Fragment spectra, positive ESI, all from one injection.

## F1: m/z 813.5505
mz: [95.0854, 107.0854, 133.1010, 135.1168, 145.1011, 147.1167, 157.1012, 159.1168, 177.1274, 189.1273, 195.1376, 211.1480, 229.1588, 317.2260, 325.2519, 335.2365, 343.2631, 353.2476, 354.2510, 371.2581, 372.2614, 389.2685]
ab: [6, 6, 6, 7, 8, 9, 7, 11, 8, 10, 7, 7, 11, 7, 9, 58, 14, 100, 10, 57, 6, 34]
ion: ["C7H11+", "C8H11+", "C10H13+", "C10H15+", "C11H13+", "C11H15+", "C12H13+", "C12H15+", "C12H17O+", "C13H17O+", "C12H19O2+", "C16H19+", "C16H21O+", "C24H29+", "C23H33O+", "C24H31O+", "C23H35O2+", "C24H33O2+", null, "C24H35O3+", null, "C24H37O4+"]
Composition C48H77O10+; not identified further. Class: Steroids and steroid derivatives. Estimated probability 0.92. Retention time: 4.9 min.

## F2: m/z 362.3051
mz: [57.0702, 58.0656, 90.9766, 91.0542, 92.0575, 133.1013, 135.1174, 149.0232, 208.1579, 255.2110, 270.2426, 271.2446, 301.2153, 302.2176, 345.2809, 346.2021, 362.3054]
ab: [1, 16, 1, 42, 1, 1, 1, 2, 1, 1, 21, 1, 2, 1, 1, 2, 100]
ion: [null, "C3H8N+", null, "C7H7+", null, null, null, null, null, null, "C16H32NO2+ loss of C7H8", null, null, null, null, null, "C23H40NO2+ (precursor)"]
Composition C23H40NO2+; not identified further. Class: Benzene and substituted derivatives. Estimated probability 1.00. Retention time: 5.0 min.

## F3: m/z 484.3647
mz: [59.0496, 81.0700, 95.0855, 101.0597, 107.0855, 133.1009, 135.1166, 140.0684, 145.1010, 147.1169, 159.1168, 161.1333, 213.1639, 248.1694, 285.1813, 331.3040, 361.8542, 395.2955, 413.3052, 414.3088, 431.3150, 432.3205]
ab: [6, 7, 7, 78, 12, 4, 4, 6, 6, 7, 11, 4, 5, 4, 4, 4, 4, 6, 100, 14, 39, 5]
ion: ["C3H7O+", "C6H9+", "C7H11+", "C5H9O2+", "C8H11+", null, null, null, "C11H13+", "C11H15+", "C12H15+", null, "C16H21+", null, null, null, null, "C27H39O2+ loss of H11NO4", "C27H41O3+ loss of H9NO3", null, "C27H43O4+ loss of 2 H2O + NH3", null]
Likely formula C27H46O6 ([M+NH4]+, ion C27H50NO6+). Estimated probability 0.91. Retention time: 5.0 min.
Structure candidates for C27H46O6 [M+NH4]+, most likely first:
  CC(CCC(O)C(C)C(=O)O)C1CCC2C3C(O)CC4CC(O)CCC4(C)C3CC(O)C12C (0.13)
  CC(CCCC(C)(O)C(=O)O)C1CCC2C3C(O)CC4CC(O)CCC4(C)C3CC(O)C12C (0.11)
  CC(CCC(O)C(C)C(=O)O)C1C(O)CC2C3C(O)CC4CC(O)CCC4(C)C3CCC21C (0.03)
  something else (0.73)

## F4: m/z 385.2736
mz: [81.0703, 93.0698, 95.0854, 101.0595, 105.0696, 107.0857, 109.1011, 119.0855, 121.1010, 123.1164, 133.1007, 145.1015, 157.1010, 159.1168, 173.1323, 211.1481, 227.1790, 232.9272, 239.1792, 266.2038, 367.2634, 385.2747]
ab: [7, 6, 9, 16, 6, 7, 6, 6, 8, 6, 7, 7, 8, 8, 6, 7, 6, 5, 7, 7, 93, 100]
ion: ["C6H9+", "C7H9+", "C7H11+", "C5H9O2+", "C8H9+", "C8H11+", "C8H13+", "C9H11+", "C9H13+", "C9H15+", "C10H13+", "C11H13+", "C12H13+", "C12H15+", "C13H17+", "C16H19+ loss of C9H18O3", "C17H23+ loss of C8H14O3", null, "C18H23+ loss of C7H14O3", null, "C25H35O2+ loss of H2O", "C25H37O3+ (precursor)"]
Composition C25H37O3+; not identified further. Class: Steroids and steroid derivatives. Estimated probability 1.00. Retention time: 5.1 min.

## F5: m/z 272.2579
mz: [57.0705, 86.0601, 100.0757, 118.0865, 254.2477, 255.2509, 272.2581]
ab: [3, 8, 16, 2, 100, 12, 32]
ion: [null, "C4H8NO+ loss of C12H26O", "C5H10NO+ loss of C11H24O", null, "C16H32NO+ loss of H2O", null, "C16H34NO2+ (precursor)"]
Likely formula C16H33NO2 ([M+H]+, ion C16H34NO2+). Estimated probability 0.81. Retention time: 5.1 min.
Structure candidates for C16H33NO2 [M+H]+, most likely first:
  CCCCCCCCCCCCN1CCOC(O)C1 (in silico) (0.11)
  something else (0.89)

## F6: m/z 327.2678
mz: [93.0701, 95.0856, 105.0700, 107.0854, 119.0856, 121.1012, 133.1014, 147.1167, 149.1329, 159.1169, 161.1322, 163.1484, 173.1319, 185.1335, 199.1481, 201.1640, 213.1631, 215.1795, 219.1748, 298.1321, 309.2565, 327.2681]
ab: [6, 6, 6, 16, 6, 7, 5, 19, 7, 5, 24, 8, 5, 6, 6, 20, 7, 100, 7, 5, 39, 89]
ion: ["C7H9+", "C7H11+", "C8H9+", "C8H11+", "C9H11+", "C9H13+", "C10H13+ loss of C13H22O", "C11H15+ loss of C12H20O", "C11H17+ loss of C12H18O", "C12H15+ loss of C11H20O", "C12H17+ loss of C11H18O", "C12H19+ loss of C11H16O", "C13H17+ loss of C10H18O", null, "C15H19+ loss of C8H16O", "C15H21+ loss of C8H14O", "C16H21+ loss of C7H14O", "C16H23+ loss of C7H12O", "C15H23O+ loss of C8H12", null, "C23H33+ loss of H2O", "C23H35O+ (precursor)"]
Composition C23H35O+; not identified further. Class: Steroids and steroid derivatives. Estimated probability 1.00. Retention time: 5.2 min.

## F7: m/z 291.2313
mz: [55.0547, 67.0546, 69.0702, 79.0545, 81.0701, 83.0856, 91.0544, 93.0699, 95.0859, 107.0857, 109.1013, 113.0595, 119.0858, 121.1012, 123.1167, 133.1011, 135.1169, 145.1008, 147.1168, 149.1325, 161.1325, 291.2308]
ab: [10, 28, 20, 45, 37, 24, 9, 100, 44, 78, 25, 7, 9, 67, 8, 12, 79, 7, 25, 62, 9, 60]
ion: ["C4H7+", "C5H7+", "C5H9+", "C6H7+", "C6H9+", "C6H11+", "C7H7+", "C7H9+ loss of C12H22O2", "C7H11+ loss of C12H20O2", "C8H11+ loss of C11H20O2", "C8H13+ loss of C11H18O2", null, "C9H11+ loss of C10H20O2", "C9H13+ loss of C10H18O2", "C9H15+ loss of C10H16O2", "C10H13+ loss of C9H18O2", "C10H15+ loss of C9H16O2", "C11H13+ loss of C8H18O2", "C11H15+ loss of C8H16O2", "C11H17+ loss of C8H14O2", "C12H17+ loss of C7H14O2", "C19H31O2+ (precursor)"]
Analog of FA 18:4 ethyl ester; mass difference -14.0157, -CH2. So [M+H]+ of C19H30O2. Probably one CH2 fewer (demethylated form or lower homolog); the site is not known. Treat the relationship as a lead only. Retention time: 5.3 min.

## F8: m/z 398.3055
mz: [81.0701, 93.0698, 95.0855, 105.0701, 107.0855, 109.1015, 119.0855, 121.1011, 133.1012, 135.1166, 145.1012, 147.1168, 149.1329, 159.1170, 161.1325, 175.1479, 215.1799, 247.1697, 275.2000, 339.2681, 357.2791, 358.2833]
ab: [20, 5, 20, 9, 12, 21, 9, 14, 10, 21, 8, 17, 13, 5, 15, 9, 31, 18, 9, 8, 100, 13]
ion: ["C6H9+", "C7H9+", "C7H11+", "C8H9+", "C8H11+", "C8H13+", "C9H11+", "C9H13+", "C10H13+", "C10H15+", "C11H13+", "C11H15+", "C11H17+", "C12H15+", "C12H17+", "C13H19+", "C16H23+ loss of C10H17NO2", "C16H23O2+ loss of C10H17N", "C18H27O2+ loss of C8H13N", "C24H35O+ loss of C2H5NO", "C24H37O2+ loss of C2H3N", null]
Ion formula probably C26H40NO2+. Estimated probability 0.65. Retention time: 5.3 min.

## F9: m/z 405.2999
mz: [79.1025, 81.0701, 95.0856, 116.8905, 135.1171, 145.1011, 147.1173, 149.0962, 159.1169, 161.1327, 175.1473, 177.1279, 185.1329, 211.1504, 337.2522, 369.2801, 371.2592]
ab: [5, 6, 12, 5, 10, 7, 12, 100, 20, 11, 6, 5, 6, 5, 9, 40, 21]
ion: [null, "C6H9+", "C7H11+", null, "C10H15+", "C11H13+", "C11H15+", "C10H13O+", "C12H15+", "C12H17+", "C13H19+", "C12H17O+", "C14H17+", null, "C24H33O+ loss of CH8O3", "C25H37O2+ loss of 2 H2O", "C24H35O3+ loss of CH6O"]
Composition C25H41O4+; not identified further. Class: Steroids and steroid derivatives. Estimated probability 0.99. Retention time: 5.3 min.

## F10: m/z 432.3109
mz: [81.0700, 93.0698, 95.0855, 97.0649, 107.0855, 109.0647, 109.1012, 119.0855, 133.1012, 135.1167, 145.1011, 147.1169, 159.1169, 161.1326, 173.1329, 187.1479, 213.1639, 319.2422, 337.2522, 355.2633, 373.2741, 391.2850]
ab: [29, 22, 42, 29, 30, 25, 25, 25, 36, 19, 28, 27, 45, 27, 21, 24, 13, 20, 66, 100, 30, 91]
ion: ["C6H9+", "C7H9+", "C7H11+", "C6H9O+", "C8H11+", "C7H9O+", "C8H13+", "C9H11+", "C10H13+", "C10H15+", "C11H13+", "C11H15+", "C12H15+", "C12H17+", "C13H17+", "C14H19+", "C16H21+", "C24H31+ loss of C2H11NO4", "C24H33O+ loss of C2H9NO3", "C24H35O2+ loss of C2H7NO2", "C24H37O3+ loss of C2H5NO", "C24H39O4+ loss of C2H3N"]
Composition C26H42NO4+; not identified further. Class: Steroids and steroid derivatives. Estimated probability 0.97. Retention time: 5.3 min.

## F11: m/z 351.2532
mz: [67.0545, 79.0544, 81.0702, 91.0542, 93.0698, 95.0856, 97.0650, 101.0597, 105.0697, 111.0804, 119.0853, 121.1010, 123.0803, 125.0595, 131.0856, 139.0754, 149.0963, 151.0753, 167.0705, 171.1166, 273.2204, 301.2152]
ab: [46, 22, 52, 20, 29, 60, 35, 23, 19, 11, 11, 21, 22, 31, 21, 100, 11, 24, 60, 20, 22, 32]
ion: ["C5H7+", "C6H7+", "C6H9+", "C7H7+", "C7H9+", "C7H11+", "C6H9O+", "C5H9O2+", "C8H9+", "C7H11O+", "C9H11+", "C9H13+", "C8H11O+", "C7H9O2+", "C10H11+", "C8H11O2+", "C10H13O+", "C9H11O2+", "C9H11O3+ loss of C12H24O", "C13H15+ loss of C8H20O4", "C19H29O+ loss of C2H6O3", "C20H29O2+ loss of CH6O2"]
Composition C21H35O4+; not identified further. Estimated probability 1.00. Retention time: 5.4 min.

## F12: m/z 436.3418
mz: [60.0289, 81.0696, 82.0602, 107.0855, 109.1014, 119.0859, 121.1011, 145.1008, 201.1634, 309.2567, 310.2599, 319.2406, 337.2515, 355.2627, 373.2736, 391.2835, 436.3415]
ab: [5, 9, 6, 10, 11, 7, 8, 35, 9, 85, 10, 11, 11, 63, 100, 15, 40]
ion: [null, "C6H9+", null, "C8H11+", "C8H13+", "C9H11+", "C9H13+", "C11H13+", "C15H21+", "C23H33+ loss of C3H13NO4", null, "C24H31+ loss of C2H15NO4", "C24H33O+ loss of C2H13NO3", "C24H35O2+ loss of C2H11NO2", "C24H37O3+ loss of C2H9NO", "C24H39O4+ loss of C2H7N", "C26H46NO4+ (precursor)"]
Likely formula C26H42O4 ([M+NH4]+, ion C26H46NO4+). Estimated probability 0.89. Retention time: 5.4 min.
Structure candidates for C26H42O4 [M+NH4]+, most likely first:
  CCOC(=O)CCC(C)C1CCC2C3CCC4CC(O)CCC4(C)C3CC(=O)C12C (in silico) (0.13)
  COC(=O)CCC(C)C1CCC2C3CCC4CC(OC)CCC4(C)C3CC(=O)C12C (0.06)
  something else (0.81)

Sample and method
Species: Mus musculus
Acquired on: Q Exactive
Preparation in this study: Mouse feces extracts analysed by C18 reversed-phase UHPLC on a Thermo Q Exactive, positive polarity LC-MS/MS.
Sample metadata: genotype: wild type; medium: low-fat diet; material: feces
Title: SEED - Fpr1
